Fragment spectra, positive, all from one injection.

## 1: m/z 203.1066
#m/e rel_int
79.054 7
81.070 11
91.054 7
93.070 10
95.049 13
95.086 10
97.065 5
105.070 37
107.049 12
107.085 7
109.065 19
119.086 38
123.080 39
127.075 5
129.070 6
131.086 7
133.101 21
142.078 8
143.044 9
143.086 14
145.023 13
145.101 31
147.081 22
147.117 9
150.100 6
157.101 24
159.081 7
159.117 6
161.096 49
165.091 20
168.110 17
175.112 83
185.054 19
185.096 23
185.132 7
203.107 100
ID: Composition C13H15O2+; not identified further. (p = 1.00). Retention time: 5.9 min.
Annotated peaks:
- 79.054 C6H7+
- 81.070 C6H9+
- 91.054 C7H7+
- 93.070 C7H9+
- 95.049 C6H7O+
- 95.086 C7H11+
- 97.065 C6H9O+
- 105.070 C8H9+ (C5H6O2 lost)
- 107.049 C7H7O+ (C6H8O lost)
- 107.085 C8H11+ (C5H4O2 lost)
- 109.065 C7H9O+ (C6H6O lost)
- 119.086 C9H11+ (C4H4O2 lost)
- 127.075 C7H11O2+ (C6H4 lost)
- 129.070 C10H9+ (C3H6O2 lost)
- 131.086 C10H11+ (C3H4O2 lost)
- 143.086 C11H11+ (C2H4O2 lost)
- 145.101 C11H13+ (C2H2O2 lost)
- 147.081 C10H11O+ (C3H4O lost)
- 147.117 C11H15+ (C2O2 lost)
- 157.101 C12H13+ (CH2O2 lost)
- 159.081 C11H11O+ (C2H4O lost)
- 159.117 C12H15+ (CO2 lost)
- 161.096 C11H13O+ (C2H2O lost)
- 165.091 C10H13O2+ (C3H2 lost)
- 175.112 C12H15O+ (CO lost)
- 185.096 C13H13O+ (H2O lost)
- 203.107 C13H15O2+ precursor

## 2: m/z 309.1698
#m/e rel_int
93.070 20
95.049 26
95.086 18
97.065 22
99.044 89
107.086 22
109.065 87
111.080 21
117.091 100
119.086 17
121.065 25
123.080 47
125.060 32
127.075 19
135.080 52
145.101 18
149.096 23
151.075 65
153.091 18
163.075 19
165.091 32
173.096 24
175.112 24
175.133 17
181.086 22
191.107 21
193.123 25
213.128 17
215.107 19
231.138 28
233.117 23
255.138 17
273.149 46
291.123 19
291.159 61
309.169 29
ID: Composition C17H25O5+; not identified further. (p = 0.99). Retention time: 5.6 min.
Annotated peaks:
- 93.070 C7H9+
- 95.049 C6H7O+
- 95.086 C7H11+
- 97.065 C6H9O+
- 99.044 C5H7O2+
- 107.086 C8H11+
- 109.065 C7H9O+
- 111.080 C7H11O+
- 117.091 C6H13O2+
- 119.086 C9H11+
- 121.065 C8H9O+
- 125.060 C7H9O2+
- 127.075 C7H11O2+
- 145.101 C11H13+
- 151.075 C9H11O2+
- 153.091 C9H13O2+
- 163.075 C10H11O2+
- 165.091 C10H13O2+
- 173.096 C12H13O+
- 175.112 C12H15O+
- 175.133 C9H19O3+
- 181.086 C10H13O3+
- 191.107 C12H15O2+
- 193.123 C12H17O2+
- 213.128 C15H17O+ (C2H8O4 lost)
- 215.107 C14H15O2+ (C3H10O3 lost)
- 231.138 C15H19O2+ (C2H6O3 lost)
- 233.117 C14H17O3+ (C3H8O2 lost)
- 255.138 C17H19O2+ (3 H2O lost)
- 273.149 C17H21O3+ (2 H2O lost)
- 291.159 C17H23O4+ (H2O lost)
- 309.169 C17H25O5+ precursor

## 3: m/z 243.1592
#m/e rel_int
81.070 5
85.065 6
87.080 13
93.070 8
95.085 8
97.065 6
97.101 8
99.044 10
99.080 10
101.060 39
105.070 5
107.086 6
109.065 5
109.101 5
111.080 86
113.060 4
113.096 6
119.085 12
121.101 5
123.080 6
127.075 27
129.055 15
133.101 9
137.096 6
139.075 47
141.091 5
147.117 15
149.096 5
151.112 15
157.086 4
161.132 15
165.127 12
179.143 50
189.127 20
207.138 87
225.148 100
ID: Composition C13H23O4+; not identified further. (p = 0.99). Retention time: 5.9 min.
Annotated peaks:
- 81.070 C6H9+
- 85.065 C5H9O+
- 87.080 C5H11O+
- 93.070 C7H9+
- 95.085 C7H11+
- 97.065 C6H9O+
- 97.101 C7H13+
- 99.044 C5H7O2+
- 99.080 C6H11O+
- 101.060 C5H9O2+
- 105.070 C8H9+
- 107.086 C8H11+
- 109.065 C7H9O+
- 109.101 C8H13+
- 111.080 C7H11O+
- 113.096 C7H13O+
- 119.085 C9H11+
- 127.075 C7H11O2+
- 129.055 C6H9O3+
- 137.096 C9H13O+
- 139.075 C8H11O2+
- 141.091 C8H13O2+
- 147.117 C11H15+ (C2H8O4 lost)
- 151.112 C10H15O+ (C3H8O3 lost)
- 161.132 C12H17+ (CH6O4 lost)
- 165.127 C11H17O+ (C2H6O3 lost)
- 179.143 C12H19O+ (CH2O2 + H2O lost)
- 189.127 C13H17O+ (3 H2O lost)
- 207.138 C13H19O2+ (2 H2O lost)
- 225.148 C13H21O3+ (H2O lost)

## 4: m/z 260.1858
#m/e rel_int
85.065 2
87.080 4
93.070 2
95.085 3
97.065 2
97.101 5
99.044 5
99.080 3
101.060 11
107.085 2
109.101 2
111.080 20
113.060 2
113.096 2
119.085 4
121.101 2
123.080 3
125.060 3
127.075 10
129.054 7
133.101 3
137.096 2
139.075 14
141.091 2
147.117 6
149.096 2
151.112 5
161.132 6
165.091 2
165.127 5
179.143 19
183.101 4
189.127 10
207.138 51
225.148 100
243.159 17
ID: Likely formula C13H22O4 ([M+NH4]+, ion C13H26NO4+). (p = 0.99). Retention time: 5.9 min.
Annotated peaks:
- 97.101 C7H13+
- 99.044 C5H7O2+
- 101.060 C5H9O2+
- 111.080 C7H11O+
- 127.075 C7H11O2+
- 129.054 C6H9O3+
- 139.075 C8H11O2+
- 147.117 C11H15+
- 151.112 C10H15O+
- 161.132 C12H17+ (CH9NO4 lost)
- 165.127 C11H17O+ (C2H9NO3 lost)
- 179.143 C12H19O+ (CH7NO3 lost)
- 189.127 C13H17O+ (H9NO3 lost)
- 207.138 C13H19O2+ (2 H2O + NH3 lost)
- 225.148 C13H21O3+ (H2O + NH3 lost)
- 243.159 C13H23O4+ (NH3 lost)

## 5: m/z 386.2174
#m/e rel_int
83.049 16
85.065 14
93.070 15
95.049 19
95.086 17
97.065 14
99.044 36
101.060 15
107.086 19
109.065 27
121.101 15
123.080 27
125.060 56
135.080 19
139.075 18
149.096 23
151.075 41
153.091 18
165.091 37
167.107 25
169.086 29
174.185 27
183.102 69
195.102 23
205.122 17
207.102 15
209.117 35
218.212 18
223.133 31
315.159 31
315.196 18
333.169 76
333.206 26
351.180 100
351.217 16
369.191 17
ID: Composition C19H32NO7+; not identified further. (p = 0.98). Retention time: 5.9 min.
Annotated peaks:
- 83.049 C5H7O+
- 85.065 C5H9O+
- 93.070 C7H9+
- 95.049 C6H7O+
- 95.086 C7H11+
- 97.065 C6H9O+
- 99.044 C5H7O2+
- 101.060 C5H9O2+
- 107.086 C8H11+
- 109.065 C7H9O+
- 125.060 C7H9O2+
- 139.075 C8H11O2+
- 151.075 C9H11O2+
- 153.091 C9H13O2+
- 165.091 C10H13O2+
- 167.107 C10H15O2+
- 169.086 C9H13O3+
- 174.185 C10H24NO+
- 183.102 C10H15O3+
- 195.102 C11H15O3+
- 205.122 C13H17O2+
- 207.102 C12H15O3+
- 209.117 C12H17O3+
- 218.212 C12H28NO2+
- 223.133 C13H19O3+
- 315.159 C19H23O4+ (H9NO3 lost)
- 333.169 C19H25O5+ (2 H2O + NH3 lost)
- 351.180 C19H27O6+ (H2O + NH3 lost)
- 369.191 C19H29O7+ (NH3 lost)

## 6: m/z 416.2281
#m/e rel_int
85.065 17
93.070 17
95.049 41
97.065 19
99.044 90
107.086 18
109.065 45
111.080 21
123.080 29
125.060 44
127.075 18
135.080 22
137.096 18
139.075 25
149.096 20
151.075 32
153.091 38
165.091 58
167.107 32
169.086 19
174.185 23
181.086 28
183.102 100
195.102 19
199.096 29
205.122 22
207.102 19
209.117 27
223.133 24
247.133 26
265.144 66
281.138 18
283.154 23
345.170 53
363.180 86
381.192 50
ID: Composition C20H34NO8+; not identified further. (p = 0.99). Retention time: 5.6 min.
Annotated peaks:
- 85.065 C5H9O+
- 93.070 C7H9+
- 95.049 C6H7O+
- 97.065 C6H9O+
- 99.044 C5H7O2+
- 107.086 C8H11+
- 109.065 C7H9O+
- 111.080 C7H11O+
- 125.060 C7H9O2+
- 127.075 C7H11O2+
- 137.096 C9H13O+
- 139.075 C8H11O2+
- 151.075 C9H11O2+
- 153.091 C9H13O2+
- 165.091 C10H13O2+
- 167.107 C10H15O2+
- 169.086 C9H13O3+
- 174.185 C10H24NO+
- 181.086 C10H13O3+
- 183.102 C10H15O3+
- 195.102 C11H15O3+
- 199.096 C10H15O4+
- 205.122 C13H17O2+
- 207.102 C12H15O3+
- 209.117 C12H17O3+
- 223.133 C13H19O3+
- 265.144 C15H21O4+
- 281.138 C15H21O5+
- 283.154 C15H23O5+
- 345.170 C20H25O5+ (H9NO3 lost)
- 363.180 C20H27O6+ (2 H2O + NH3 lost)

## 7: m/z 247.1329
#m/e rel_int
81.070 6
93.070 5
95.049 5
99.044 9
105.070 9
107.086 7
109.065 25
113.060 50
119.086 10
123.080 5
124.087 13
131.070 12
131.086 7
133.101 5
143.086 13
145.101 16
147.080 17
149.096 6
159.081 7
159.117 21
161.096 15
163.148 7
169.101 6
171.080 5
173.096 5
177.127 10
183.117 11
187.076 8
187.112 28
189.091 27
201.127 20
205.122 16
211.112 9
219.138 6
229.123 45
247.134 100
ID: Composition C15H19O3+; not identified further. (p = 1.00). Retention time: 5.9 min.
Annotated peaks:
- 81.070 C6H9+
- 93.070 C7H9+
- 95.049 C6H7O+
- 99.044 C5H7O2+
- 105.070 C8H9+
- 107.086 C8H11+
- 109.065 C7H9O+
- 113.060 C6H9O2+
- 119.086 C9H11+
- 131.070 C6H11O3+
- 131.086 C10H11+
- 143.086 C11H11+
- 145.101 C11H13+
- 147.080 C10H11O+
- 159.081 C11H11O+ (C4H8O2 lost)
- 159.117 C12H15+ (C3H4O3 lost)
- 161.096 C11H13O+ (C4H6O2 lost)
- 163.148 C12H19+ (C3O3 lost)
- 169.101 C13H13+ (C2H6O3 lost)
- 171.080 C12H11O+ (C3H8O2 lost)
- 173.096 C12H13O+ (C3H6O2 lost)
- 177.127 C12H17O+ (C3H2O2 lost)
- 183.117 C14H15+ (CH2O2 + H2O lost)
- 187.076 C12H11O2+ (C3H8O lost)
- 187.112 C13H15O+ (C2H4O2 lost)
- 189.091 C12H13O2+ (C3H6O lost)
- 201.127 C14H17O+ (CH2O2 lost)
- 205.122 C13H17O2+ (C2H2O lost)
- 211.112 C15H15O+ (2 H2O lost)
- 219.138 C14H19O2+ (CO lost)
- 229.123 C15H17O2+ (H2O lost)
- 247.134 C15H19O3+ precursor

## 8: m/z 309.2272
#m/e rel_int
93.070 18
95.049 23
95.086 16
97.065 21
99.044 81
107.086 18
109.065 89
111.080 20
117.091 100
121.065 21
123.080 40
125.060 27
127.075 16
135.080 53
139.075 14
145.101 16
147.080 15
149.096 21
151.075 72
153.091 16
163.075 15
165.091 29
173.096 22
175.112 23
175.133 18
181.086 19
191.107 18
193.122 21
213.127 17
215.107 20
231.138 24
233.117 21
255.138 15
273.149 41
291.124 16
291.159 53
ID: Likely formula C15H32O6 ([M+H]+, ion C15H33O6+). (p = 0.93). Retention time: 5.6 min.
Annotated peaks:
- 93.070 C7H9+
- 95.049 C6H7O+
- 95.086 C7H11+
- 97.065 C6H9O+
- 99.044 C5H7O2+
- 107.086 C8H11+
- 109.065 C7H9O+
- 111.080 C7H11O+
- 117.091 C6H13O2+
- 121.065 C8H9O+
- 125.060 C7H9O2+
- 127.075 C7H11O2+
- 139.075 C8H11O2+
- 145.101 C11H13+
- 147.080 C10H11O+
- 151.075 C9H11O2+
- 153.091 C9H13O2+
- 165.091 C10H13O2+
- 175.133 C9H19O3+
- 193.122 C12H17O2+

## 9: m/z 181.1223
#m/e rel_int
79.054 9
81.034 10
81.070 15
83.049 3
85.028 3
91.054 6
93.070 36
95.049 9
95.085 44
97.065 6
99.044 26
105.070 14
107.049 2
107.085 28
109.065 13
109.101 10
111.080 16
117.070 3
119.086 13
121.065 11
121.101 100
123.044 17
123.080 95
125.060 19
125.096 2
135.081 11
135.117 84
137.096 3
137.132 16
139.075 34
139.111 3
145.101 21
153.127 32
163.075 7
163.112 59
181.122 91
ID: Formula C11H16O2, ion [M+H]+. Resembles Dihydroactinidiolide (CC1(C)CCCC2(C)OC(=O)C=C12) but not peak for peak; possibly an isomer. Belongs to Benzofurans. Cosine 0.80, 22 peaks. Retention time: 5.6 min.
Annotated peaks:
- 79.054 C6H7+
- 81.070 C6H9+
- 91.054 C7H7+ (C4H10O2 lost)
- 93.070 C7H9+ (C4H8O2 lost)
- 95.085 C7H11+ (C4H6O2 lost)
- 97.065 C6H9O+ (C5H8O lost)
- 105.070 C8H9+ (C3H8O2 lost)
- 107.049 C7H7O+ (C4H10O lost)
- 107.085 C8H11+ (C3H6O2 lost)
- 109.101 C8H13+ (C3H4O2 lost)
- 119.086 C9H11+ (C2H6O2 lost)
- 121.065 C8H9O+ (C3H8O lost)
- 125.060 C7H9O2+ (C4H8 lost)
- 135.117 C10H15+ (CH2O2 lost)
- 137.132 C10H17+ (CO2 lost)
- 139.075 C8H11O2+ (C3H6 lost)
- 145.101 C11H13+ (2 H2O lost)
- 153.127 C10H17O+ (CO lost)
- 163.112 C11H15O+ (H2O lost)
- 181.122 C11H17O2+ precursor

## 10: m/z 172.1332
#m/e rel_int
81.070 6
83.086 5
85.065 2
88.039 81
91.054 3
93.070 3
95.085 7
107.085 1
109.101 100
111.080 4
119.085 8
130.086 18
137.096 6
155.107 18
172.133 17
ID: Composition C9H18NO2+; not identified further. (p = 0.99). Retention time: 5.9 min.
Annotated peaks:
- 81.070 C6H9+ (C3H9NO2 lost)
- 83.086 C6H11+ (C3H7NO2 lost)
- 88.039 C3H6NO2+ (C6H12 lost)
- 95.085 C7H11+ (C2H7NO2 lost)
- 109.101 C8H13+ (CH5NO2 lost)
- 111.080 C7H11O+ (C2H7NO lost)
- 119.085 C9H11+ (2 H2O + NH3 lost)
- 130.086 C6H12NO2+ (C3H6 lost)
- 137.096 C9H13O+ (H2O + NH3 lost)
- 155.107 C9H15O2+ (NH3 lost)
- 172.133 C9H18NO2+ precursor

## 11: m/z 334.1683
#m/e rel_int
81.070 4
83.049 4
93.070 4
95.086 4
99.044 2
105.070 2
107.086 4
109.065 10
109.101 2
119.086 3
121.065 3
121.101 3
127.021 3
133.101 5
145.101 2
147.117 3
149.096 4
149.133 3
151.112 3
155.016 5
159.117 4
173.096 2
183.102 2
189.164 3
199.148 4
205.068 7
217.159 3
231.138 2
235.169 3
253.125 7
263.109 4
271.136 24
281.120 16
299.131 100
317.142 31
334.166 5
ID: Likely formula C15H24O5S ([M+NH4]+, ion C15H28NO5S+). (p = 0.97). Retention time: 5.9 min.
Annotated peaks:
- 81.070 C6H9+
- 83.049 C5H7O+
- 93.070 C7H9+
- 95.086 C7H11+
- 109.065 C7H9O+
- 155.016 C7H7O2S+
- 159.117 C12H15+
- 205.068 C12H13OS+
- 253.125 C14H21O2S+ (CH7NO3 lost)
- 263.109 C15H19O2S+ (H9NO3 lost)
- 271.136 C14H23O3S+ (CH5NO2 lost)
- 281.120 C15H21O3S+ (2 H2O + NH3 lost)
- 299.131 C15H23O4S+ (H2O + NH3 lost)
- 317.142 C15H25O5S+ (NH3 lost)
- 334.166 C15H28NO5S+ precursor

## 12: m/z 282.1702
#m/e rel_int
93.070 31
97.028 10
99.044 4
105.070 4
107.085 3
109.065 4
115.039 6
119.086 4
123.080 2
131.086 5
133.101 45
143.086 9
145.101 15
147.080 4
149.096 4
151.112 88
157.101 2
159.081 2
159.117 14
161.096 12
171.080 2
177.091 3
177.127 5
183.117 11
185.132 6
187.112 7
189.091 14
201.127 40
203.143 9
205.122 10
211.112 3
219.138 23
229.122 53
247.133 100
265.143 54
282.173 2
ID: Likely formula C15H20O4 ([M+NH4]+, ion C15H24NO4+). (p = 1.00). Retention time: 5.9 min.
Annotated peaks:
- 93.070 C7H9+
- 97.028 C5H5O2+
- 99.044 C5H7O2+
- 109.065 C7H9O+
- 115.039 C5H7O3+
- 131.086 C10H11+
- 143.086 C11H11+
- 145.101 C11H13+
- 147.080 C10H11O+
- 151.112 C10H15O+
- 159.117 C12H15+
- 161.096 C11H13O+
- 177.127 C12H17O+
- 183.117 C14H15+ (CH9NO4 lost)
- 185.132 C14H17+ (CH7NO4 lost)
- 187.112 C13H15O+ (C2H9NO3 lost)
- 189.091 C12H13O2+ (C3H11NO2 lost)
- 201.127 C14H17O+ (CH7NO3 lost)
- 203.143 C14H19O+ (CH5NO3 lost)
- 205.122 C13H17O2+ (C2H7NO2 lost)
- 219.138 C14H19O2+ (CH5NO2 lost)
- 229.122 C15H17O2+ (2 H2O + NH3 lost)
- 247.133 C15H19O3+ (H2O + NH3 lost)
- 265.143 C15H21O4+ (NH3 lost)
- 282.173 C15H24NO4+ precursor

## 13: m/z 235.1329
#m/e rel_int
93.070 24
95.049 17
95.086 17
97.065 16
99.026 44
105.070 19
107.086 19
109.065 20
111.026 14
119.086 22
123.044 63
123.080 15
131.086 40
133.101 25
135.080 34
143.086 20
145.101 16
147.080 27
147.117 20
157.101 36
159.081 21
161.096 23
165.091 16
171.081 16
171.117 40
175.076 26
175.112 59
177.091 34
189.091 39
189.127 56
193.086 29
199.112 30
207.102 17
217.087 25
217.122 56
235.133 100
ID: Composition C14H19O3+; not identified further. (p = 1.00). Retention time: 5.6 min.
Annotated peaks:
- 93.070 C7H9+
- 95.049 C6H7O+
- 95.086 C7H11+
- 97.065 C6H9O+
- 105.070 C8H9+
- 107.086 C8H11+
- 109.065 C7H9O+
- 119.086 C9H11+
- 123.044 C7H7O2+
- 131.086 C10H11+
- 143.086 C11H11+ (C3H8O3 lost)
- 145.101 C11H13+ (C3H6O3 lost)
- 147.080 C10H11O+ (C4H8O2 lost)
- 147.117 C11H15+ (C3H4O3 lost)
- 157.101 C12H13+ (C2H6O3 lost)
- 159.081 C11H11O+ (C3H8O2 lost)
- 161.096 C11H13O+ (C3H6O2 lost)
- 165.091 C10H13O2+ (C4H6O lost)
- 171.081 C12H11O+ (C2H8O2 lost)
- 171.117 C13H15+ (CH2O2 + H2O lost)
- 175.076 C11H11O2+ (C3H8O lost)
- 175.112 C12H15O+ (C2H4O2 lost)
- 177.091 C11H13O2+ (C3H6O lost)
- 189.091 C12H13O2+ (C2H6O lost)
- 189.127 C13H17O+ (CH2O2 lost)
- 193.086 C11H13O3+ (C3H6 lost)
- 199.112 C14H15O+ (2 H2O lost)
- 207.102 C12H15O3+ (C2H4 lost)
- 217.122 C14H17O2+ (H2O lost)
- 235.133 C14H19O3+ precursor

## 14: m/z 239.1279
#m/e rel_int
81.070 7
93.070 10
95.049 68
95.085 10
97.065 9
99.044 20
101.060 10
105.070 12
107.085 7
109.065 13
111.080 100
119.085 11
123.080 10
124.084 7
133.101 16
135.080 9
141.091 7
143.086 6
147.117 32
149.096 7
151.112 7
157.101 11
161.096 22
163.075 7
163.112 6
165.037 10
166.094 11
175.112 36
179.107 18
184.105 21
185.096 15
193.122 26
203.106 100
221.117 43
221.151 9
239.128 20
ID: Composition C13H19O4+; not identified further. (p = 1.00). Retention time: 5.9 min.
Annotated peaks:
- 81.070 C6H9+
- 93.070 C7H9+
- 95.049 C6H7O+
- 95.085 C7H11+
- 97.065 C6H9O+
- 99.044 C5H7O2+
- 101.060 C5H9O2+
- 105.070 C8H9+
- 107.085 C8H11+
- 109.065 C7H9O+
- 111.080 C7H11O+
- 119.085 C9H11+
- 141.091 C8H13O2+ (C5H6O2 lost)
- 143.086 C11H11+ (C2H8O4 lost)
- 147.117 C11H15+ (C2H4O4 lost)
- 151.112 C10H15O+ (C3H4O3 lost)
- 157.101 C12H13+ (CH6O4 lost)
- 161.096 C11H13O+ (C2H6O3 lost)
- 163.075 C10H11O2+ (C3H8O2 lost)
- 163.112 C11H15O+ (C2H4O3 lost)
- 175.112 C12H15O+ (CH2O2 + H2O lost)
- 179.107 C11H15O2+ (C2H4O2 lost)
- 185.096 C13H13O+ (3 H2O lost)
- 193.122 C12H17O2+ (CH2O2 lost)
- 203.106 C13H15O2+ (2 H2O lost)
- 221.117 C13H17O3+ (H2O lost)
- 239.128 C13H19O4+ precursor

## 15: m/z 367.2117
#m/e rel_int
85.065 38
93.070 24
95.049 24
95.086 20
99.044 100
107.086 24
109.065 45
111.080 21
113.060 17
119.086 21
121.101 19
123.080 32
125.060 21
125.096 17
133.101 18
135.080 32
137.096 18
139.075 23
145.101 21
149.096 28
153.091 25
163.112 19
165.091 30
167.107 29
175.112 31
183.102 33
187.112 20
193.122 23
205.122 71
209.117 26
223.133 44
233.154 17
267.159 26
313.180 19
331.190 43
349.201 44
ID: Composition C20H31O6+; not identified further. (p = 0.97). Retention time: 5.7 min.
Annotated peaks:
- 85.065 C5H9O+
- 93.070 C7H9+
- 95.049 C6H7O+
- 95.086 C7H11+
- 99.044 C5H7O2+
- 107.086 C8H11+
- 109.065 C7H9O+
- 111.080 C7H11O+
- 113.060 C6H9O2+
- 119.086 C9H11+
- 125.060 C7H9O2+
- 125.096 C8H13O+
- 137.096 C9H13O+
- 139.075 C8H11O2+
- 145.101 C11H13+
- 153.091 C9H13O2+
- 163.112 C11H15O+
- 165.091 C10H13O2+
- 167.107 C10H15O2+
- 175.112 C12H15O+
- 183.102 C10H15O3+
- 187.112 C13H15O+
- 193.122 C12H17O2+
- 205.122 C13H17O2+
- 209.117 C12H17O3+
- 223.133 C13H19O3+
- 233.154 C15H21O2+
- 267.159 C15H23O4+
- 313.180 C20H25O3+ (3 H2O lost)
- 331.190 C20H27O4+ (2 H2O lost)
- 349.201 C20H29O5+ (H2O lost)

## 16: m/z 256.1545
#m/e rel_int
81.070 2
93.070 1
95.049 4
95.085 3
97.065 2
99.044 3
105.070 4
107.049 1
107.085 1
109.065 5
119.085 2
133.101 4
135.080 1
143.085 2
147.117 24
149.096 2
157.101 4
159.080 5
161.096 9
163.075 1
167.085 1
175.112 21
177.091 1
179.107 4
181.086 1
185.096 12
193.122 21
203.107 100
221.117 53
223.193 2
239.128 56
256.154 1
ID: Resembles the [M+NH4]+ spectrum of Ambrosic acid (C=C(C(=O)O)C1CC2(C)C(=O)CCC23OC1CC3C, m/z 282.1700); the precursor differs by -C2H2. Ion C13H22NO4+, neutral C13H18O4. Probably C2H2 fewer; the site is not known. The formula is firmer than the structure. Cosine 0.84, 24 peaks. Retention time: 5.8 min.
Annotated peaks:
- 81.070 C6H9+
- 93.070 C7H9+
- 97.065 C6H9O+
- 99.044 C5H7O2+
- 105.070 C8H9+
- 107.085 C8H11+
- 109.065 C7H9O+
- 119.085 C9H11+
- 143.085 C11H11+
- 147.117 C11H15+
- 157.101 C12H13+ (CH9NO4 lost)
- 159.080 C11H11O+ (C2H11NO3 lost)
- 161.096 C11H13O+ (C2H9NO3 lost)
- 163.075 C10H11O2+ (C3H11NO2 lost)
- 167.085 C13H11+ (H11NO4 lost)
- 175.112 C12H15O+ (CH7NO3 lost)
- 177.091 C11H13O2+ (C2H9NO2 lost)
- 185.096 C13H13O+ (H9NO3 lost)
- 193.122 C12H17O2+ (CH5NO2 lost)
- 203.107 C13H15O2+ (2 H2O + NH3 lost)
- 221.117 C13H17O3+ (H2O + NH3 lost)
- 239.128 C13H19O4+ (NH3 lost)
- 256.154 C13H22NO4+ precursor

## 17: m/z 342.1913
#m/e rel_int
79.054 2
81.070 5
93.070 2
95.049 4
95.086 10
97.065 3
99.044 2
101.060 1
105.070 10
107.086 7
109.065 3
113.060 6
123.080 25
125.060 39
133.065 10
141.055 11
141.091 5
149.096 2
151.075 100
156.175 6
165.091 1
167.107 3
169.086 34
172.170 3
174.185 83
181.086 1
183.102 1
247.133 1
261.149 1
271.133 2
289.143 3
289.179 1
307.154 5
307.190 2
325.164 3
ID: Composition C17H28NO6+; not identified further. (p = 1.00). Retention time: 5.9 min.
Annotated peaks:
- 81.070 C6H9+
- 95.086 C7H11+
- 105.070 C8H9+
- 107.086 C8H11+
- 113.060 C6H9O2+
- 125.060 C7H9O2+
- 133.065 C9H9O+
- 141.055 C7H9O3+
- 141.091 C8H13O2+
- 151.075 C9H11O2+
- 156.175 C10H22N+
- 169.086 C9H13O3+
- 174.185 C10H24NO+
- 307.154 C17H23O5+ (H2O + NH3 lost)

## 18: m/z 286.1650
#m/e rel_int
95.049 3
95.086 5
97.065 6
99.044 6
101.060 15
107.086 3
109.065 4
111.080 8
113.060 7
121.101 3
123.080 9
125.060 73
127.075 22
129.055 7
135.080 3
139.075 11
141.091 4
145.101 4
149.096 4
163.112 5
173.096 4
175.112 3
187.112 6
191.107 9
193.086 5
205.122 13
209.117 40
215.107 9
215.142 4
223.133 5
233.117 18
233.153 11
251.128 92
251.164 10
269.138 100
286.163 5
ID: Likely formula C14H20O5 ([M+NH4]+, ion C14H24NO5+). (p = 0.99). Retention time: 5.7 min.
Chance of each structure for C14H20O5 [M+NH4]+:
- CC1(C2CCC(C3(C)CCC(=O)O3)O2)CCC(=O)O1 0.47
- not listed 0.53
Annotated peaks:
- 95.086 C7H11+
- 97.065 C6H9O+
- 99.044 C5H7O2+
- 101.060 C5H9O2+
- 111.080 C7H11O+
- 113.060 C6H9O2+
- 125.060 C7H9O2+
- 127.075 C7H11O2+
- 129.055 C6H9O3+
- 139.075 C8H11O2+
- 163.112 C11H15O+
- 173.096 C12H13O+
- 187.112 C13H15O+ (CH9NO4 lost)
- 191.107 C12H15O2+ (C2H9NO3 lost)
- 193.086 C11H13O3+ (C3H11NO2 lost)
- 205.122 C13H17O2+ (CH7NO3 lost)
- 209.117 C12H17O3+ (C2H7NO2 lost)
- 215.107 C14H15O2+ (H9NO3 lost)
- 223.133 C13H19O3+ (CH5NO2 lost)
- 233.117 C14H17O3+ (2 H2O + NH3 lost)
- 251.128 C14H19O4+ (H2O + NH3 lost)
- 269.138 C14H21O5+ (NH3 lost)
- 286.163 C14H24NO5+ precursor

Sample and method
Source given for the study: environmental samples
Acquired on: Q Exactive
Study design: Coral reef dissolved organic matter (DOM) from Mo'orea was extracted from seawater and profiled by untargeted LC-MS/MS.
Material: seawater DOM (PPL extract)
Method: Q Exactive LC-MS/MS, PPL extract
Setting: coral reef, Mo'orea
Study: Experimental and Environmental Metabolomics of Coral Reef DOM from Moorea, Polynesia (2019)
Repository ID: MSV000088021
